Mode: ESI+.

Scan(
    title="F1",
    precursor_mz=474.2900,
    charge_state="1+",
    peaks={74.0600: (161, "C3H8NO+"), 84.0799: (85, "C5H10N+"), 86.0962: (489, "C5H12N+"), 114.0519: 51, 129.1014: 366, 130.0845: (439, "C6H12NO2+"), 131.0888: 52, 135.0423: (118, "C8H7O2+"), 143.1157: (52, "C7H15N2O+"), 147.1109: (709, "C6H15N2O2+"), 148.1119: 52, 153.0535: (240, "C8H9O3+"), 155.0813: (68, "C7H11N2O2+"), 169.0956: (99, "C8H13N2O2+"), 169.1300: 52, 187.1069: (135, "C8H15N2O3+"), 187.1421: (629, "C9H19N2O2+"), 188.1456: 124, 195.0099: 83, 197.0907: (315, "C9H13N2O3+"), 198.0920: 54, 214.1180: (45, "C9H16N3O3+"), 215.1017: (711, "C9H15N2O4+"), 215.1388: (51, "C10H19N2O3+"), 216.1060: 105, 240.1686: (54, "C12H22N3O2+"), 260.1963: 546, 261.1971: 67, 282.1788: (347, "C14H24N3O3+"), 283.1828: 57, 300.1895: (111, "C14H26N3O4+"), 310.1724: 142, 361.2399: (163, "C16H33N4O5+"), 456.2759: (89, "C21H38N5O6+ (loss of H2O)"), 457.2887: 59, 474.2905: (999, "precursor")}
)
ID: Likely formula C21H39N5O7 ([M+H]+, ion C21H40N5O7+). Elutes at 73 s.

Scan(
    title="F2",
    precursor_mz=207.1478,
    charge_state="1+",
    peaks={72.0809: (174, "C4H10N+"), 91.0539: (999, "C7H7+"), 92.0571: 48, 115.0514: 61, 117.0557: 37, 118.0656: (136, "C8H8N+ (loss of C4H11NO)"), 120.0784: 29, 130.0660: 47, 132.0783: (45, "C9H10N+ (loss of C3H9NO)"), 136.0750: 55, 143.0706: 91, 144.0797: (61, "C10H10N+ (loss of C2H9NO)"), 146.0579: 122, 147.0620: 38, 149.1036: 45, 159.0902: (47, "C10H11N2+ (loss of C2H8O)"), 170.0562: 33, 188.0722: 29, 190.1205: (245, "C12H16NO+ (loss of NH3)"), 191.1226: 45}
)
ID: Likely formula C12H18N2O ([M+H]+, ion C12H19N2O+). Elutes at 66 s.
Chance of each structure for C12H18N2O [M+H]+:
- N-(4-aminobutyl)-2-phenylacetamide, NCCCCNC(=O)Cc1ccccc1 (in silico), p=21%
- not listed, p=79%

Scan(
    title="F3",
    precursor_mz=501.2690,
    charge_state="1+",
    peaks={89.1066: (58, "C4H13N2+"), 163.0377: (739, "C9H7O3+"), 164.0414: 73, 234.1111: (185, "C13H16NO3+"), 235.1144: 32, 251.1377: (999, "C13H19N2O3+"), 252.1411: 161}
)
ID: The ion is C26H37N4O6+. Class: Cinnamic acids and derivatives. Elutes at 44 s.

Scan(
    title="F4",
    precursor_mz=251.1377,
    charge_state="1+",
    peaks={89.0381: 34, 117.0323: (109, "C8H5O+"), 135.0428: (301, "C8H7O2+"), 136.0458: 23, 145.0272: 206, 163.0377: (999, "C9H7O3+ (loss of C4H12N2)"), 164.0411: 75}
)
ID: The ion is C13H19N2O3+. Class: Cinnamic acids and derivatives. Elutes at 41 s.

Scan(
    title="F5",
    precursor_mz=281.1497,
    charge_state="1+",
    peaks={72.0824: 222, 84.0801: (91, "C5H10N+"), 86.0954: (97, "C5H12N+"), 95.0552: 57, 110.0700: 649, 112.0874: 53, 119.0484: (70, "C8H7O+"), 122.0704: 59, 123.0429: (417, "C7H7O2+"), 123.0789: (134, "C8H11O+"), 129.1003: 66, 136.0751: 999, 147.0463: 111, 150.0727: 71, 152.0549: 121, 156.0726: 52, 165.0540: (483, "C9H9O3+"), 167.0878: 55, 182.0800: (200, "C9H12NO3+ (loss of C5H9NO)"), 195.0842: 106}
)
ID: Likely formula C14H20N2O4 ([M+H]+, ion C14H21N2O4+). Elutes at 35 s.

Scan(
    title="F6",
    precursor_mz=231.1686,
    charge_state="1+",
    peaks={70.0649: (206, "C4H8N+"), 72.0807: (999, "C4H10N+"), 84.0799: (100, "C5H10N+"), 86.0965: (386, "C5H12N+"), 98.9748: 54, 116.0693: (769, "C5H10NO2+"), 117.0736: 61, 119.0473: (68, "C8H7O+"), 129.1020: 117, 132.0978: 64, 147.0452: 34, 152.0673: 38, 152.1432: (45, "C10H18N+ (loss of CH5NO3)")}
)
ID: Likely formula C11H22N2O3 ([M+H]+, ion C11H23N2O3+). Elutes at 68 s.

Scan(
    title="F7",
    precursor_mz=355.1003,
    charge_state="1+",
    peaks={117.0321: (41, "C8H5O+"), 135.0425: (149, "C8H7O2+"), 145.0270: (132, "C9H5O2+"), 163.0374: (999, "C9H7O3+"), 164.0405: 79}
)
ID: Chlorogenic Acid, C16H18O9, [M+H]+, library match (level 2). SMILES O=C(C=Cc1ccc(O)c(O)c1)OC1CC(O)(C(=O)O)CC(O)C1O The isomer Cryptochlorogenic acid (O=C(C=Cc1ccc(O)c(O)c1)OC1C(O)CC(O)(C(=O)O)CC1O) fits about as well. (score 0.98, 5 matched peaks). Elutes at 54 s.

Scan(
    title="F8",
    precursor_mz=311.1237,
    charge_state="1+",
    peaks={84.0441: (160, "C4H6NO+"), 84.0808: 70, 86.0979: 32, 91.0538: (69, "C7H7+"), 95.0562: 39, 102.0556: 36, 103.0557: 22, 105.0703: 24, 110.0707: 68, 112.0381: 28, 119.0474: (205, "C8H7O+"), 120.0797: 148, 121.0672: 40, 123.0429: (441, "C7H7O2+"), 124.0472: 39, 127.0393: 38, 129.0650: 23, 129.1016: 73, 130.0495: (138, "C5H8NO3+"), 130.0845: 30, 132.0817: 24, 136.0749: 999, 137.0779: 64, 147.0413: (226, "C9H7O2+"), 148.0459: 31, 162.0907: 22, 165.0531: (619, "C9H9O3+"), 166.0592: 31, 175.1197: 23, 182.0799: (103, "C9H12NO3+"), 202.0852: (128, "C12H12NO2+"), 213.1208: 22, 246.1115: 33, 248.0894: (67, "C13H14NO4+ (loss of CH5NO2)"), 264.1206: 38, 292.1141: 32}
)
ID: Level 3: C14H18N2O6 | [M+H]+ | Glutamyltyrosine or isomer | NC(CCC(O)=NC(Cc1ccc(O)cc1)C(=O)O)C(=O)O. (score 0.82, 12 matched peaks). Elutes at 33 s.

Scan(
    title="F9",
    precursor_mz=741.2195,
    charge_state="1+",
    peaks={271.0583: (999, "C15H11O5+"), 272.0623: 160, 273.0622: 23, 433.1110: 128, 434.1132: 26, 579.1666: (176, "C27H31O14+"), 580.1730: 52, 741.2226: (54, "precursor")}
)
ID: The ion is C33H41O19+. Elutes at 82 s.
Chance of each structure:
- Pelargonidin 3-robinobioside-5-glucoside, CC1OC(OCC2OC(Oc3cc4c(OC5OC(CO)C(O)C(O)C5O)cc(O)cc4[o+]c3-c3ccc(O)cc3)C(O)C(O)C2O)C(O)C(O)C1O as [M]+, p=15%
- CC1OC(OC2C(Oc3cc(O)c4c(=O)cc(-c5ccc(OC6OC(CO)C(O)C(O)C6O)cc5)oc4c3)OC(CO)C(O)C2O)C(O)C(O)C1O as [M+H]+, p=6%
- CC1OC(OCC2OC(Oc3cc4c(O)cc(OC5OC(CO)C(O)C(O)C5O)cc4[o+]c3-c3ccc(O)cc3)C(O)C(O)C2O)C(O)C(O)C1O as [M]+, p=3%
- not listed, p=76%

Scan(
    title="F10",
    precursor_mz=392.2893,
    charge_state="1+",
    peaks={100.1111: (222, "C6H14N+"), 117.0319: (41, "C8H5O+"), 126.1258: (63, "C8H16N+"), 145.0270: (326, "C9H5O2+"), 146.0303: 34, 149.0578: 40, 177.0533: (999, "C10H9O3+"), 178.0564: 133, 216.2424: 38, 392.2880: (237, "precursor")}
)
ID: Likely formula C22H37N3O3 ([M+H]+, ion C22H38N3O3+). Elutes at 67 s.
Chance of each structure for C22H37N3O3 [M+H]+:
- COc1cc(C=CC(=O)N(CCCCN(C)C)CCCCN(C)C)ccc1O (in silico), p=21%
- not listed, p=79%

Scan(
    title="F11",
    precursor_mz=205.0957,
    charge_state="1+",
    peaks={91.0536: (69, "C7H7+"), 103.0532: 21, 115.0530: (203, "C9H7+ (loss of C2H6N2O2)"), 116.0572: 30, 117.0575: 152, 118.0639: (999, "C8H8N+ (loss of C3H5NO2)"), 119.0673: 68, 130.0637: (202, "C9H8N+ indolylmethyl (quinolinium)"), 131.0690: 25, 132.0794: (320, "C9H10N+ (loss of C2H3NO2)"), 133.0828: 25, 142.0637: (270, "C10H8N+ (loss of CH5NO2)"), 143.0713: 545, 144.0790: (468, "C10H10N+ (loss of CH3NO2)"), 145.0824: 41, 146.0586: (944, "C9H8NO+ (loss of C2H5NO)"), 147.0616: 74, 155.0589: 32, 159.0902: (156, "C10H11N2+ tryptophan immonium"), 160.0749: 26, 170.0585: (187, "C11H8NO+ (loss of H2O + NH3)"), 188.0692: (132, "C11H10NO2+ (loss of NH3)")}
)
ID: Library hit: Tryptophan; C11H12N2O2; [M+H]+; NC(Cc1c[nH]c2ccccc12)C(=O)O. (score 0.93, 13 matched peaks). Elutes at 50 s.

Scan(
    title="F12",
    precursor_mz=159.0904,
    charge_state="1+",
    peaks={89.0386: 39, 91.0527: (55, "C7H7+ (loss of C3H4N2)"), 103.0524: (56, "C8H7+ (loss of C2H4N2)"), 105.0689: (63, "C8H9+ (loss of C2H2N2)"), 115.0535: (579, "C9H7+ (loss of CH4N2)"), 116.0498: (97, "C8H6N+ (loss of C2H5N)"), 117.0553: 997, 118.0620: 114, 130.0644: (999, "C9H8N+ (loss of CH3N)"), 131.0700: 176, 132.0438: 60, 132.0795: (820, "C9H10N+ (loss of HCN)"), 133.0813: 135, 140.0481: 174, 142.0633: (380, "C10H8N+ (loss of NH3)"), 143.0706: 189, 157.0746: 65, 159.0911: (212, "precursor")}
)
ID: Likely formula C10H10N2 ([M+H]+, ion C10H11N2+). Class: Indoles and derivatives. Elutes at 54 s.
Chance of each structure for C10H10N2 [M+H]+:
- 1,2,3,4-tetrahydropyrrolo[2,3-b]indole, c1ccc2c3c([nH]c2c1)NCC3, p=39%
- 3-(aziridin-2-yl)-1H-indole, c1ccc2c(C3CN3)c[nH]c2c1, p=10%
- 2-(1H-indol-3-yl)ethanimine, N=CCc1c[nH]c2ccccc12, p=6%
- not listed, p=45%

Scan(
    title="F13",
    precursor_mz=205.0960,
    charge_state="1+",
    peaks={84.0795: 44, 91.0525: (158, "C7H7+"), 103.0525: 106, 115.0522: (203, "C9H7+ (loss of C2H6N2O2)"), 117.0560: 92, 118.0641: (999, "C8H8N+ (loss of C3H5NO2)"), 119.0645: 93, 120.0801: 284, 130.0644: (87, "C9H8N+ indolylmethyl (quinolinium)"), 132.0779: 239, 133.0832: 51, 142.0645: (348, "C10H8N+ (loss of CH5NO2)"), 143.0728: 466, 144.0421: 60, 144.0779: (330, "C10H10N+ (loss of CH3NO2)"), 146.0586: (826, "C9H8NO+ (loss of C2H5NO)"), 155.0577: 61, 159.0907: (104, "C10H11N2+ tryptophan immonium"), 170.0600: (149, "C11H8NO+ (loss of H2O + NH3)"), 171.0650: 48, 188.0667: 100}
)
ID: [M+H]+, C11H12N2O2, NC(Cc1c[nH]c2ccccc12)C(=O)O, Tryptophan [level 2]. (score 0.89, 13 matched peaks). Elutes at 60 s.

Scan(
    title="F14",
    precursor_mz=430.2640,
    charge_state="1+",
    peaks={72.0802: (79, "C4H10N+"), 84.0440: 27, 86.0961: (203, "C5H12N+"), 101.0700: 39, 110.0715: 28, 129.0998: 34, 130.0484: (456, "C5H8NO3+"), 131.0520: 24, 143.1167: (668, "C7H15N2O+"), 144.1201: 70, 147.0748: (999, "C5H11N2O3+"), 147.1111: 30, 148.0765: 54, 155.0934: 20, 171.1113: (373, "C8H15N2O2+"), 172.1113: 20, 185.1621: 27, 213.1581: 28, 226.1048: 22, 243.1319: (72, "C11H19N2O4+"), 260.1586: (211, "C11H22N3O4+"), 261.1623: 41}
)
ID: Likely formula C19H35N5O6 ([M+H]+, ion C19H36N5O6+). Class: Polypeptides. Elutes at 81 s.
Chance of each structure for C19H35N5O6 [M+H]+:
- CC(C)CC(NC(=O)C(NC(=O)C(C)N)C(C)C)C(=O)NC(CCC(N)=O)C(=O)O (in silico), p=9%
- CCC(C)C(NC(=O)C(NC(=O)C(C)N)C(C)C)C(=O)NC(CCC(N)=O)C(=O)O (in silico), p=3%
- not listed, p=88%

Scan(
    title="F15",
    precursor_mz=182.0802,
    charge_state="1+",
    peaks={91.0536: (999, "C7H7+ benzyl/tropylium"), 92.0566: 49, 94.0406: 25, 95.0488: (451, "C6H7O+ (loss of C3H5NO2)"), 96.0522: 21, 103.0539: (49, "C8H7+ (loss of CH5NO3)"), 105.0448: 24, 107.0484: (250, "C7H7O+ hydroxybenzyl"), 109.0638: (44, "C7H9O+ (loss of C2H3NO2)"), 117.0571: 40, 118.0633: (115, "C8H8N+ (loss of CH2O2 + H2O)"), 119.0484: (718, "C8H7O+ (loss of CH5NO2)"), 120.0522: 67, 123.0429: (615, "C7H7O2+ (loss of C2H5NO)"), 124.0471: 43, 136.0747: 679, 137.0770: 35, 147.0436: (92, "C9H7O2+ (loss of H2O + NH3)"), 165.0523: (33, "C9H9O3+ (loss of NH3)")}
)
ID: Neutral formula C9H11NO3 ([M+H]+); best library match Tyrosine, SMILES NC(Cc1ccc(O)cc1)C(=O)O. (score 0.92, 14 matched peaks). Elutes at 20 s.

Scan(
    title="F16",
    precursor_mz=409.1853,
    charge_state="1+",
    peaks={132.0791: 25, 144.0793: (54, "C10H10N+"), 146.0585: (251, "C9H8NO+"), 147.0617: 24, 159.0902: (57, "C10H11N2+"), 188.0690: (999, "C11H10NO2+"), 189.0725: 122, 205.0953: (211, "C11H13N2O2+"), 206.0986: 23}
)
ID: The ion is C22H25N4O4+. Elutes at 52 s.
Chance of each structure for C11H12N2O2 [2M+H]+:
- Tryptophan, NC(Cc1c[nH]c2ccccc12)C(=O)O, p=30%
- not listed, p=70%

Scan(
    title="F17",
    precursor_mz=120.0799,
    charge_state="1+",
    peaks={77.0389: (79, "C6H5+ (loss of C2H5N)"), 81.0337: 40, 91.0537: (413, "C7H7+ (loss of CH3N)"), 92.0571: 51, 93.0595: 24, 93.0687: 31, 95.0493: 48, 102.0462: 76, 103.0534: (999, "C8H7+ (loss of NH3)"), 104.0567: 136, 105.0446: 152, 117.0563: 28, 118.0643: 134, 120.0798: 169}
)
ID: The ion is C8H10N+. Possibly formed in the source. Elutes at 29 s.

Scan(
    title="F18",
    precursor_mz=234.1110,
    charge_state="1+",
    peaks={89.0365: 34, 117.0332: (91, "C8H5O+"), 135.0428: (270, "C8H7O2+ (loss of C5H9NO)"), 136.0457: 47, 145.0279: (184, "C9H5O2+ (loss of C4H11NO)"), 163.0375: (999, "C9H7O3+ (loss of C4H9N)"), 164.0409: 55, 234.1127: (49, "precursor")}
)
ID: The ion is C13H16NO3+. Elutes at 44 s.

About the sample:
Organism or sample type: Solanum tuberosum
Acquired on: maXis
Preparation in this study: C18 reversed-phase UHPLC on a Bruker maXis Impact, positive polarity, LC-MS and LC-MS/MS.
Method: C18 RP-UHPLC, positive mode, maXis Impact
Study: Food potato 2018
